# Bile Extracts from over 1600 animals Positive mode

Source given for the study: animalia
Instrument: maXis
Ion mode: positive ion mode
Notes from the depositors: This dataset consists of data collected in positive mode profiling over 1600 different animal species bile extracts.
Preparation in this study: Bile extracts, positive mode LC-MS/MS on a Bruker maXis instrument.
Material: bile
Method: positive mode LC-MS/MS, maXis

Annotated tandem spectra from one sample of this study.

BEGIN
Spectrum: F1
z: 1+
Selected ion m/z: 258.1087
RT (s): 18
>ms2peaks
[98.9821 124] (H4O4P+); [104.1049 665] (C5H14NO+ choline); [105.1088 37]; [124.9983 847] (C2H6O4P+); [126.0041 34]; [140.0671 22]; [143.0020 28]; [166.0614 35] (C5H13NO3P+ (C3H8O3 lost));
[184.0715 1000] (C5H15NO4P+ phosphocholine head group); [185.0774 59]; [198.9689 23]; [258.1066 77] (C8H21NO6P+ (precursor))
END
Neutral formula C8H20NO6P ([M+H]+); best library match Glycero-3-phosphocholine, SMILES C[N+](C)(C)CCOP(=O)([O-])OCC(O)CO. Belongs to Lipids and lipid-like molecules > Glycerophospholipids.

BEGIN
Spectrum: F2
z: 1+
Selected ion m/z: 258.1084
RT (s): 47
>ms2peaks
[98.9814 167]; [101.0612 37]; [104.1052 770] (C5H14NO+); [105.1018 45]; [110.0160 44]; [114.0632 44]; [124.0408 37]; [124.9976 1000] (C2H6O4P+);
[126.0053 44]; [126.0679 64]; [128.1087 38]; [131.0508 36]; [143.0077 61]; [166.0617 67] (C5H13NO3P+ (C3H8O3 lost)); [167.0824 37]; [169.1296 53];
[175.0905 37]; [184.0717 977] (C5H15NO4P+ (C3H6O2 lost)); [211.1385 42]; [216.0179 49]; [221.0635 36]; [235.0623 79]; [240.9882 37]
END
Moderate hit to Glycero-3-phosphocholine, C[N+](C)(C)CCOP(=O)([O-])OCC(O)CO; C8H20NO6P as [M+H]+. The formula is firmer than the structure. Belongs to Lipids and lipid-like molecules > Glycerophospholipids.

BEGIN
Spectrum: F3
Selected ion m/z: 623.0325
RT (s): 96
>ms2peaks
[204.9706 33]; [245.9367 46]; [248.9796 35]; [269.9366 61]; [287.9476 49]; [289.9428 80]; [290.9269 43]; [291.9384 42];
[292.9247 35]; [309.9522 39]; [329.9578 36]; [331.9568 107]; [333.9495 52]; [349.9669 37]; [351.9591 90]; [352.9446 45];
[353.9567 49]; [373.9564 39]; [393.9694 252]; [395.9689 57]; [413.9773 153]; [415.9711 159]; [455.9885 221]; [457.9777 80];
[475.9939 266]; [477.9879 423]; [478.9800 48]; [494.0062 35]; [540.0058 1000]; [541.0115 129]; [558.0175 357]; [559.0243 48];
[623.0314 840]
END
Unassigned.

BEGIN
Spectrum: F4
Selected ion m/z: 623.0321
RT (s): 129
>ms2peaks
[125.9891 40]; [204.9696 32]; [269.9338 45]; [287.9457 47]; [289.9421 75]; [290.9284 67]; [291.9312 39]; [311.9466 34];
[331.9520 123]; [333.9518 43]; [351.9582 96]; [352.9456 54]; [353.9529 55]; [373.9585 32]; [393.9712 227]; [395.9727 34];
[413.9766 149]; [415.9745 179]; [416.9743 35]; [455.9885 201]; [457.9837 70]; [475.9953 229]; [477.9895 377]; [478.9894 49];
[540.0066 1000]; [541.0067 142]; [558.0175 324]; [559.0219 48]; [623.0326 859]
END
Not annotated.

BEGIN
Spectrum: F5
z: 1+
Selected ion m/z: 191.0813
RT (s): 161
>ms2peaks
[103.0514 377] (C3H7N2O2+ (C7H4 lost)); [104.0474 59] (C7H6N+ (C3H5NO2 lost)); [105.0494 51]; [120.0789 1000] (C8H10N+ (C2HNO2 lost)); [121.0785 95]; [129.0204 49]; [146.0562 57]; [149.0229 54];
[150.0849 60]; [163.0482 50] (C8H7N2O2+ (C2H4 lost)); [164.0692 70] (C9H10NO2+ (HCN lost)); [164.1140 49]; [172.9573 49]; [181.0714 56]
END
C10H11N2O2+; most likely C10H10N2O2 as [M+H]+. No structure assigned. (p = 0.94)

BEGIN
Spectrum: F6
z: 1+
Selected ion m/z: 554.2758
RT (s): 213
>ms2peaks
[129.0953 57]; [137.0531 74]; [148.0015 1000]; [149.9971 82] (C5H5NNaOS+); [161.0714 55]; [183.1219 60]; [202.1340 56]; [223.1044 65];
[225.1607 70]; [227.1400 90]; [317.2269 59]; [326.1390 65]; [335.2328 97]; [372.1860 55]; [393.2427 94]; [411.1407 53] (C18H28NaO7S+);
[411.2540 243]; [428.2530 54]; [429.2607 388]; [430.2090 61]; [430.2614 146]; [460.2455 75]; [461.2594 71] (C23H41O7S+ (C3H4NNaO lost)); [467.2368 63];
[482.2272 270]; [483.2350 91]; [500.2424 219]; [501.2030 58]; [516.2210 96]; [518.1988 99]; [518.2437 200]; [519.2546 95];
[534.2289 68]; [535.2007 68]; [536.2067 118]; [536.2461 143]
END
C26H45NNaO8S+; most likely C26H45NO8S as [M+Na]+. No structure assigned. Likely class: Steroids and steroid derivatives. (p = 0.98)

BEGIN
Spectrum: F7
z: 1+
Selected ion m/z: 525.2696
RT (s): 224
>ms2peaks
[135.1156 40]; [141.0173 56] (C6H5O4+); [147.1165 43] (C11H15+); [149.1320 41] (C11H17+); [159.1147 34]; [161.0951 130] (C11H13O+); [171.1154 34]; [173.0972 43] (C12H13O+);
[175.1113 78] (C12H15O+); [177.1238 35]; [187.1119 35]; [203.1057 35]; [231.1383 38]; [253.1938 266] (C19H25+); [254.2013 41]; [255.1719 61] (C18H23O+);
[255.2029 36]; [265.1945 34]; [267.2097 45] (C20H27+); [269.1891 52] (C19H25O+); [271.2039 500] (C19H27O+); [272.2047 90]; [277.1925 46] (C21H25+); [283.2061 105] (C20H27O+);
[284.2075 30]; [285.2247 34]; [289.2194 32]; [295.2044 215] (C21H27O+); [296.2090 45]; [313.2154 455] (C21H29O2+); [314.2183 84]; [331.2236 1000] (C21H31O3+);
[332.2282 251]; [333.2338 34]; [349.2336 123] (C21H33O4+); [350.2418 31]
END
C27H41O10+; most likely C27H40O10 as [M+H]+. No structure assigned. Likely class: Steroids and steroid derivatives. (p = 0.90).
Structure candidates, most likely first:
- CC12CC(=O)C3C(CCC4CC(OC5OC(C(=O)O)C(O)C(O)C5O)CCC43C)C1CCC2C(=O)CO as [M+H]+, p=17%
- Cortolone-3-glucuronide, CC12CC(OC3OC(C(=O)O)C(O)C(O)C3O)CCC1CCC1C2C(=O)CC2(C)C1CCC2(O)C(O)CO as [M+H-H2O]+, p=11%
- CC12CC(=O)C3C(CCC4CC(O)CCC43C)C1CCC2C(=O)COC1OC(C(=O)O)C(O)C(O)C1O as [M+H]+, p=10%
- none of these, p=62%

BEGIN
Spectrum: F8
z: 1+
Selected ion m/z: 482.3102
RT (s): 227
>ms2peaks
[143.0827 89]; [157.1007 245] (C12H13+); [158.0804 123] (C7H12NO3+); [159.1156 164] (C12H15+); [169.0953 91]; [171.1142 97] (C13H15+); [173.1328 82] (C13H17+); [183.1155 188] (C14H15+);
[185.1312 144] (C14H17+); [197.1299 135] (C15H17+); [199.1463 287] (C15H19+); [209.1309 604] (C16H17+); [211.1452 268] (C16H19+); [223.1452 139] (C17H19+); [225.1634 233] (C17H21+); [227.1441 567] (C16H19O+);
[228.1476 88]; [235.1472 201] (C18H19+); [237.1597 123]; [243.1746 119] (C17H23O+); [249.1645 111] (C19H21+); [253.1553 165] (C18H21O+); [253.1929 93] (C19H25+); [261.1532 84];
[275.1812 90] (C14H27O5+); [291.2027 135]; [293.2254 86]; [317.2226 490] (C24H29+); [318.2145 147]; [335.2346 1000] (C24H31O+); [336.2406 304]; [337.2542 84];
[353.2458 184] (C24H33O2+); [410.2697 372] (C26H36NO3+ (H8O4 lost)); [411.2726 177]; [428.2760 180] (C26H38NO4+ (3 H2O lost))
END
C26H44NO7+; most likely C26H43NO7 as [M+H]+. No structure assigned. Likely class: Steroids and steroid derivatives. (p = 0.96).
Structure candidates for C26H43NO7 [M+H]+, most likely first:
- CC(CCC(=O)NCC(=O)O)C1CCC2C3C(O)CC4C(O)C(O)CCC4(C)C3CC(O)C12C, p=6%
- CC(CCC(=O)NCC(=O)O)C1CCC2C3C(O)C(O)C4CC(O)CCC4(C)C3CC(O)C12C (in silico), p=5%
- CC(CCC(=O)NCC(=O)O)C1CCC2C3C(O)CC4CC(O)CC(O)C4(C)C3CC(O)C12C (in silico), p=3%
- none of these, p=86%

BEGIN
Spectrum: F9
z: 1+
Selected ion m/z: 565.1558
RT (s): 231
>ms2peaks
[341.0670 24]; [359.0750 222] (C18H15O8+); [360.0794 40]; [374.0990 171]; [375.1034 35]; [389.1208 1000] (C20H21O8+); [390.1241 212]; [391.1313 22];
[565.1512 33] (C26H29O14+ (precursor))
END
C26H29O14+; most likely C26H28O14 as [M+H]+. No structure assigned. Likely class: Flavonoids. (p = 0.96)

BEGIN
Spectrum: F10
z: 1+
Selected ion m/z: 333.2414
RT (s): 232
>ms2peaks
[107.0861 62] (C8H11+); [119.0849 93] (C9H11+); [131.0763 82]; [133.0989 145] (C10H13+); [135.0958 75]; [145.0942 129]; [147.1169 697] (C11H15+); [157.1004 94] (C12H13+);
[159.1183 212]; [160.1253 75]; [161.1307 275] (C12H17+); [163.1035 58]; [169.0988 101] (C13H13+); [171.1145 69] (C13H15+); [173.1331 244] (C13H17+); [187.1482 59] (C14H19+);
[195.1173 63]; [197.1256 58]; [198.1346 64]; [213.1619 87] (C16H21+); [223.1502 72]; [255.1691 91]; [255.2111 1000] (C19H27+ (C2H6O3 lost)); [256.2103 183];
[257.2253 61] (C19H29+ (C2H4O3 lost)); [267.2041 88]; [271.2019 96] (C19H27O+ (C2H6O2 lost)); [273.2208 415] (C19H29O+ (C2H4O2 lost)); [274.2004 70]; [274.2256 127]; [286.2134 89]; [297.2253 136];
[314.1318 62]; [331.1736 76]; [331.2134 74]; [333.2416 111] (C21H33O3+ (precursor))
END
The ion is C21H33O3+. (p = 1.00).
Structure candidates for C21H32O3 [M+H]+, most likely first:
- 17alpha-hydroxypregnenolone, CC(=O)C1(O)CCC2C3CC=C4CC(O)CCC4(C)C3CCC21C, p=24%
- CC(=O)C12OC1CC1C3CCC4CC(O)CCC4(C)C3CCC12C, p=8%
- Epiandrosterone acetate, CC(=O)OC1CCC2(C)C(CCC3C4CCC(=O)C4(C)CCC32)C1, p=7%
- Dihydrotestosterone acetate, CC(=O)OC1CCC2C3CCC4CC(=O)CCC4(C)C3CCC12C, p=5%
- CC(=O)OC1CCC2C3CCC4CC(=O)CCC4C3(C)CCC12C, p=5%
- none of these, p=51%

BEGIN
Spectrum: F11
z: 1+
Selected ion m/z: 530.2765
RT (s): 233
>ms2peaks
[126.0204 445] (C2H8NO3S+); [145.0982 107]; [157.1013 127] (C12H13+); [159.1147 89] (C12H15+); [169.1003 110] (C13H13+); [185.1297 71] (C14H17+); [197.1321 151] (C15H17+); [199.1454 145] (C15H19+);
[208.0632 447] (C7H14NO4S+); [209.1310 115] (C16H17+); [211.1470 218] (C16H19+); [213.1637 151]; [223.1499 104] (C14H23S+); [225.1269 124]; [225.1625 154] (C17H21+); [227.1422 292] (C16H19O+);
[229.1589 88]; [235.1490 115]; [241.1615 95] (C14H25OS+); [243.1397 147] (C13H23O2S+); [253.1573 176] (C18H21O+); [317.2249 229]; [323.2348 144]; [333.2214 214];
[335.2356 1000]; [336.2399 140]; [351.2305 583]; [352.2343 155]; [353.2458 250]; [369.2380 150] (C24H33O3+); [458.2358 76]; [460.2505 629];
[461.2545 139]; [476.2471 116]; [478.2603 233]; [494.2565 72] (C26H40NO6S+ (2 H2O lost))
END
Level 3: related to the [M+H-H2O]+ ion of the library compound, CC(CCC(=O)NCCS(=O)(=O)O)C1CCC2C3C(O)CC4CC(=O)CCC4(C)C3CC(O)C12C, with +H2O2 (+34.0055 Da). (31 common, 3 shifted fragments) Ion formula C26H44NO8S+. Suggests two hydroxyls across a double bond. Treat the relationship as a lead only.

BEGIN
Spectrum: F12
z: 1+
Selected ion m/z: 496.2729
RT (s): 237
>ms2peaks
[119.0844 78] (C9H11+); [126.0202 315] (C2H8NO3S+); [157.0994 129] (C12H13+); [159.1161 108] (C12H15+); [169.1020 78]; [171.1138 78]; [175.1080 132]; [183.1150 105] (C14H15+);
[185.1301 123] (C14H17+); [197.1342 134] (C12H21S+); [199.1444 185]; [200.1476 75]; [208.0652 190] (C7H14NO4S+); [209.1312 181] (C16H17+); [211.1417 123]; [221.1361 80];
[223.1485 140]; [225.1605 124] (C17H21+); [227.1419 503] (C16H19O+); [228.1465 96]; [235.1522 220]; [241.1579 137]; [253.1608 201]; [267.1770 97];
[279.1725 85]; [293.2263 74]; [317.2193 338]; [318.2242 84]; [335.2331 1000] (C24H31O+); [336.2398 267] (C16H34NO6+); [337.2451 79]; [352.1565 75] (C18H26NO4S+);
[353.2473 264]; [460.2511 283] (C26H38NO4S+ (2 H2O lost)); [461.2576 79]; [478.2652 138] (C26H40NO5S+ (H2O lost))
END
The ion is C26H42NO6S+. Likely class: Steroids and steroid derivatives. (p = 1.00)
